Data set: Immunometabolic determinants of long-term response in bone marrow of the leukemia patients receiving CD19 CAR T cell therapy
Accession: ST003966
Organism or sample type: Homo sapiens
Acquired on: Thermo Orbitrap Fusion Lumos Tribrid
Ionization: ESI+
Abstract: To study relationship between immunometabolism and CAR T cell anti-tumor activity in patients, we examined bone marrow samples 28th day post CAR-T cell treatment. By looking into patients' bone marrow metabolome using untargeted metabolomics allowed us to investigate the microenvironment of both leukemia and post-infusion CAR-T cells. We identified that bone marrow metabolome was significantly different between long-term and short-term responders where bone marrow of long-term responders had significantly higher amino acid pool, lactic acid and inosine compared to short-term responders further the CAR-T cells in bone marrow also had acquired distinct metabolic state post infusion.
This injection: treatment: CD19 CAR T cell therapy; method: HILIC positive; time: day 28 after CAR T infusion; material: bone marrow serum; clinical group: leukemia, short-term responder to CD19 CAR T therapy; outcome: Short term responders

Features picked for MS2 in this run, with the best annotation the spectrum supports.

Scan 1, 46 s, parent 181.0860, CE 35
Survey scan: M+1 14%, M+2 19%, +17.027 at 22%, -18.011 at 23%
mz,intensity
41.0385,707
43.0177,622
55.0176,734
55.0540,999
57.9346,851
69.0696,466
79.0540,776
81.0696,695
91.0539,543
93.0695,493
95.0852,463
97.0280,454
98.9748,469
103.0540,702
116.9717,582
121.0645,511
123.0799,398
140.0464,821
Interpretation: C10H13O3+; most likely C10H12O3 as [M+H]+. No structure assigned. Confidence 0.93.
Annotated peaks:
  140.0464 = C7H8O3+•
  123.0799 = C8H11O+ (loss of C2H2O2)
  121.0645 = C8H9O+ (loss of C2H4O2)
  103.0540 = C8H7+ (loss of C2H6O3)
  97.0280 = C5H5O2+ (loss of C5H8O)
  95.0852 = C7H11+ (loss of C3H2O3)
  93.0695 = C7H9+ (loss of C3H4O3)
  91.0539 = C7H7+ (loss of C3H6O3)
  81.0696 = C6H9+ (loss of C4H4O3)
  79.0540 = C6H7+ (loss of C4H6O3)
  69.0696 = C5H9+ (loss of C5H4O3)
  55.0540 = C4H7+ (loss of C6H6O3)
  55.0176 = C3H3O+ (loss of C7H10O2)
  43.0177 = C2H3O+ (loss of C8H10O2)
  41.0385 = C3H5+ (loss of C7H8O3)

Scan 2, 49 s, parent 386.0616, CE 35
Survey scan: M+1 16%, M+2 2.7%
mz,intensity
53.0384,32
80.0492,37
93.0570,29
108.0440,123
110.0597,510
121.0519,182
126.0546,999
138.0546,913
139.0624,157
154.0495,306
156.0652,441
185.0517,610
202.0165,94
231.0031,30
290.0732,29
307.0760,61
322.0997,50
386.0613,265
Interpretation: C15H14F2N3O5S+; most likely C15H13F2N3O5S as [M+H]+. No structure assigned. Class: Benzimidazoles. Confidence 0.95.
Annotated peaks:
  386.0613 = C15H14F2N3O5S+ precursor
  322.0997 = C15H14F2N3O3+ (loss of O2S)
  185.0517 = C8H7F2N2O+
  139.0624 = C7H9NO2+•
  138.0546 = C7H8NO2+
  126.0546 = C6H8NO2+
  121.0519 = C7H7NO+•
  110.0597 = C6H8NO+
  108.0440 = C6H6NO+
Ranked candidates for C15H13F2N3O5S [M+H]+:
  COc1c(CS(=O)(=O)c2nc3ccc(OC(F)F)cc3[nH]2)[nH]ccc1=O (in silico), p=0.18
  something else, p=0.82

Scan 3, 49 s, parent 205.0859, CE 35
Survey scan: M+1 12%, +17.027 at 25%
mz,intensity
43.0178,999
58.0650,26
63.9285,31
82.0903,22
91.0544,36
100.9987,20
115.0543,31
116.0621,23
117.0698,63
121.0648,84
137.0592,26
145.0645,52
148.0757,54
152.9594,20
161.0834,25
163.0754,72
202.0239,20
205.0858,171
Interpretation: Composition C12H13O3+; not identified further. Confidence 0.95.
Annotated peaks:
  205.0858 = C12H13O3+ precursor
  163.0754 = C10H11O2+ (loss of C2H2O)
  145.0645 = C10H9O+ (loss of C2H4O2)
  121.0648 = C8H9O+ (loss of C4H4O2)
  117.0698 = C9H9+ (loss of C3H4O3)
  43.0178 = C2H3O+ (loss of C10H10O2)
Ranked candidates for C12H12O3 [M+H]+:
  1-(3,5-diacetylphenyl)ethanone, CC(=O)c1cc(C(C)=O)cc(C(C)=O)c1, p=0.17
  something else, p=0.83

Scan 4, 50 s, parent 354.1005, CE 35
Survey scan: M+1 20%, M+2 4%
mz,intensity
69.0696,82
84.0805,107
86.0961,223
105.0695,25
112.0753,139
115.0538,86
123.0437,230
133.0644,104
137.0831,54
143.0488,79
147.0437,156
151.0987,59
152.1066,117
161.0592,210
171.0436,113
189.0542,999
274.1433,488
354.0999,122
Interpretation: C16H20NO6S+; most likely C16H19NO6S as [M+H]+. No structure assigned. Confidence 0.99.
Annotated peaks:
  354.0999 = C16H20NO6S+ precursor
  274.1433 = C16H20NO3+ (loss of SO3)
  189.0542 = C11H9O3+ (loss of C5H11NO3S)
  171.0436 = C11H7O2+ (loss of C5H13NO4S)
  161.0592 = C10H9O2+ (loss of C6H11NO4S)
  152.1066 = C9H14NO+
  147.0437 = C9H7O2+
  143.0488 = C10H7O+
  133.0644 = C9H9O+
  123.0437 = C7H7O2+
  115.0538 = C9H7+
  112.0753 = C6H10NO+
  86.0961 = C5H12N+
  84.0805 = C5H10N+
  69.0696 = C5H9+
Ranked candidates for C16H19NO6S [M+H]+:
  O=C(C=CC=Cc1ccc(O)c(OS(=O)(=O)O)c1)N1CCCCC1 (in silico), p=0.08
  O=C(C=CC=Cc1ccc(OS(=O)(=O)O)c(O)c1)N1CCCCC1 (in silico), p=0.07
  something else, p=0.85

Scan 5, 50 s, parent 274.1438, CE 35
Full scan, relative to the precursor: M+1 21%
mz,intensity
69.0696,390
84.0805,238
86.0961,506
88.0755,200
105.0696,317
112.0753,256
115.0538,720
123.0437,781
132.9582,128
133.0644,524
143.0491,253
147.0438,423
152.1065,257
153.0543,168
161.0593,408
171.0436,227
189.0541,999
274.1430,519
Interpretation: Composition C16H20NO3+; not identified further. Confidence 1.00. Possibly an in-source product of 4.
Annotated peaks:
  274.1430 = C16H20NO3+ precursor
  189.0541 = C11H9O3+ (loss of C5H11N)
  171.0436 = C11H7O2+ (loss of C5H13NO)
  161.0593 = C10H9O2+ (loss of C6H11NO)
  153.0543 = C8H9O3+ (loss of C8H11N)
  152.1065 = C9H14NO+ (loss of C7H6O2)
  147.0438 = C9H7O2+ (loss of C7H13NO)
  143.0491 = C10H7O+ (loss of C6H13NO2)
  133.0644 = C9H9O+ (loss of C7H11NO2)
  123.0437 = C7H7O2+ (loss of C9H13NO)
  115.0538 = C9H7+ (loss of C7H13NO3)
  112.0753 = C6H10NO+ (loss of C10H10O2)
  105.0696 = C8H9+ (loss of C8H11NO3)
  88.0755 = C4H10NO+ (loss of C12H10O2)
  86.0961 = C5H12N+ (loss of C11H8O3)
  84.0805 = C5H10N+ (loss of C11H10O3)
  69.0696 = C5H9+

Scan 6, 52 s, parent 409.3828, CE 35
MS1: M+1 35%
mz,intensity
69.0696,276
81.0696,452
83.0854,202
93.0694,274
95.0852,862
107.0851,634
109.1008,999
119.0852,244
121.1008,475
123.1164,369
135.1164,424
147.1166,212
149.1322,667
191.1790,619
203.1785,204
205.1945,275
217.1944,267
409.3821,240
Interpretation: Composition C30H49+; not identified further. Confidence 1.00.
Annotated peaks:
  409.3821 = C30H49+ precursor
  217.1944 = C16H25+ (loss of C14H24)
  205.1945 = C15H25+
  203.1785 = C15H23+
  191.1790 = C14H23+
  149.1322 = C11H17+
  147.1166 = C11H15+
  135.1164 = C10H15+
  123.1164 = C9H15+
  121.1008 = C9H13+
  119.0852 = C9H11+
  109.1008 = C8H13+
  107.0851 = C8H11+
  95.0852 = C7H11+
  93.0694 = C7H9+
  83.0854 = C6H11+
  81.0696 = C6H9+
  69.0696 = C5H9+

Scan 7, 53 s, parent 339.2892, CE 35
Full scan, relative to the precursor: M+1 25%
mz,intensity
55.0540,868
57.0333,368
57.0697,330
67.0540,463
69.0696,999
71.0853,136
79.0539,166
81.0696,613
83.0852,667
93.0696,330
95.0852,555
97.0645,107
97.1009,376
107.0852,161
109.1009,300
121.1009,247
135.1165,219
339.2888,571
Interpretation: C21H39O3+; most likely C21H40O4 as [M+H-H2O]+. No structure assigned. Class: Glycerolipids. Confidence 0.97.
Annotated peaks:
  339.2888 = C21H39O3+ precursor
  135.1165 = C10H15+
  121.1009 = C9H13+
  109.1009 = C8H13+
  107.0852 = C8H11+
  97.1009 = C7H13+
  97.0645 = C6H9O+
  95.0852 = C7H11+
  93.0696 = C7H9+
  83.0852 = C6H11+
  81.0696 = C6H9+
  79.0539 = C6H7+
  71.0853 = C5H11+
  69.0696 = C5H9+
  67.0540 = C5H7+
  57.0697 = C4H9+
  57.0333 = C3H5O+
  55.0540 = C4H7+

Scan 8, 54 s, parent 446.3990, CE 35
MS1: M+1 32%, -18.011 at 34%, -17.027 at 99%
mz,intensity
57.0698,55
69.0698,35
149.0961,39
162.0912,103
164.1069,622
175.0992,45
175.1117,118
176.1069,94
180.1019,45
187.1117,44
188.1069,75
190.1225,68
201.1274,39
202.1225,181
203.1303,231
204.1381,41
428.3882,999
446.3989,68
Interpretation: Composition C29H52NO2+; not identified further. Confidence 0.91.
Annotated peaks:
  446.3989 = C29H52NO2+ precursor
  428.3882 = C29H50NO+ (loss of H2O)
  204.1381 = C13H18NO+
  203.1303 = C13H17NO+•
  202.1225 = C13H16NO+
  190.1225 = C12H16NO+
  188.1069 = C12H14NO+
  187.1117 = C13H15O+
  180.1019 = C10H14NO2+
  176.1069 = C11H14NO+
  175.1117 = C12H15O+
  164.1069 = C10H14NO+
  162.0912 = C10H12NO+
  57.0698 = C4H9+
Ranked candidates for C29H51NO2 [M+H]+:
  Cc1c(C)c2c(c(C)c1NO)CCC(C)(CCCC(C)CCCC(C)CCCC(C)C)O2, p=0.18
  something else, p=0.82

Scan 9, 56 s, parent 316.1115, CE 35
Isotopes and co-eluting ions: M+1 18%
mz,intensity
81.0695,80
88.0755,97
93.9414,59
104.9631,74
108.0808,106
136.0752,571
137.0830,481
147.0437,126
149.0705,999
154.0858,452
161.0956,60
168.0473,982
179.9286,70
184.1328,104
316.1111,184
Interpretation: C16H17N3O2S, seen as [M+H]+; assigned to Omeprazole 4-desmethylthioether, COc1ccc2nc(SCc3[nH]cc(C)c(=O)c3C)[nH]c2c1. Confidence 0.90.
Annotated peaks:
  316.1111 = C16H18N3O2S+ precursor
  168.0473 = C8H10NOS+ (loss of C8H8N2O)
  161.0956 = C11H13O+ (loss of C5H5N3OS)
  154.0858 = C8H12NO2+ (loss of C8H6N2S)
  149.0705 = C8H9N2O+ (loss of C8H9NOS)
  147.0437 = C9H7O2+ (loss of C7H11N3S)
  137.0830 = C8H11NO+•
  136.0752 = C8H10NO+ (loss of C8H8N2OS)
  108.0808 = C7H10N+
  88.0755 = C4H10NO+
  81.0695 = C6H9+
Ranked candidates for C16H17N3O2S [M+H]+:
  Omeprazole 4-desmethylthioether, COc1ccc2nc(SCc3[nH]cc(C)c(=O)c3C)[nH]c2c1, p=0.90
  something else, p=0.10

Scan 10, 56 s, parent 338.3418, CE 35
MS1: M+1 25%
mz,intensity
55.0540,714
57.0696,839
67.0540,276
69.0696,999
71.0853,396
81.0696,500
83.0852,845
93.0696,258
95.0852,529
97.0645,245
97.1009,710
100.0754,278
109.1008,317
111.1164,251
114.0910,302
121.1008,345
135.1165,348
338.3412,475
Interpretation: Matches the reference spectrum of FA 22:1 amide: C22H43NO, ion [M+H]+. Belongs to fatty acid amide.
Annotated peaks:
  338.3412 = C22H44NO+ precursor
  135.1165 = C10H15+
  121.1008 = C9H13+
  114.0910 = C6H12NO+
  111.1164 = C8H15+
  109.1008 = C8H13+
  100.0754 = C5H10NO+
  97.1009 = C7H13+
  97.0645 = C6H9O+
  95.0852 = C7H11+
  93.0696 = C7H9+
  83.0852 = C6H11+
  81.0696 = C6H9+
  71.0853 = C5H11+
  69.0696 = C5H9+
  67.0540 = C5H7+
  57.0696 = C4H9+
  55.0540 = C4H7+

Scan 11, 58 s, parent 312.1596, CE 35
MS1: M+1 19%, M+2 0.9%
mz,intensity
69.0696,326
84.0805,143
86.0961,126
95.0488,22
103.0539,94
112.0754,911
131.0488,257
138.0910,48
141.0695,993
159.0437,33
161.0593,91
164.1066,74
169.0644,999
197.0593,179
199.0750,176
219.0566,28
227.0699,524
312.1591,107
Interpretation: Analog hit: Piperine | O=C(C=CC=Cc1ccc2c(c1)OCO2)N1CCCCC1 | [M+H]+ | delta +26.0157 | +C2H2. Ion C19H22NO3+, neutral C19H21NO3. Probably C2H2 more (two carbons and a double bond); the site is not known. The link is tentative.
Annotated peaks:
  312.1591 = C19H22NO3+ precursor
  227.0699 = C14H11O3+ (loss of C5H11N)
  199.0750 = C13H11O2+ (loss of C6H11NO)
  197.0593 = C13H9O2+ (loss of C6H13NO)
  169.0644 = C12H9O+ (loss of C7H13NO2)
  161.0593 = C10H9O2+ (loss of C9H13NO)
  159.0437 = C10H7O2+ (loss of C9H15NO)
  141.0695 = C11H9+ (loss of C8H13NO3)
  138.0910 = C8H12NO+ (loss of C11H10O2)
  131.0488 = C9H7O+ (loss of C10H15NO2)
  112.0754 = C6H10NO+
  103.0539 = C8H7+
  95.0488 = C6H7O+
  86.0961 = C5H12N+
  84.0805 = C5H10N+
  69.0696 = C5H9+

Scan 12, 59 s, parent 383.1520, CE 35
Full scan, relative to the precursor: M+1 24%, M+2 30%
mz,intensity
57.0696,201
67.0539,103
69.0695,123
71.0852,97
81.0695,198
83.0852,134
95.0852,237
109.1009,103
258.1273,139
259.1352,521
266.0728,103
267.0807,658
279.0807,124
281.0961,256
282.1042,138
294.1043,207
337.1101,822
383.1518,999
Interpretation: C22H24ClN2O2+; most likely C22H23ClN2O2 as [M+H]+. No structure assigned. Class: Benzazepines. Confidence 0.94.
Annotated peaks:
  383.1518 = C22H24ClN2O2+ precursor
  337.1101 = C20H18ClN2O+ (loss of C2H6O)
  294.1043 = C19H17ClN+ (loss of C3H7NO2)
  282.1042 = C18H17ClN+ (loss of C4H7NO2)
  281.0961 = C18H16ClN+•
  279.0807 = C18H14ClN+•
  267.0807 = C17H14ClN+•
  266.0728 = C17H13ClN+ (loss of C5H11NO2)
  259.1352 = C19H17N+•
  258.1273 = C19H16N+ (loss of C3H8ClNO2)
  109.1009 = C8H13+
  95.0852 = C7H11+
  83.0852 = C6H11+
  81.0695 = C6H9+
  71.0852 = C5H11+
  69.0695 = C5H9+
  67.0539 = C5H7+
  57.0696 = C4H9+
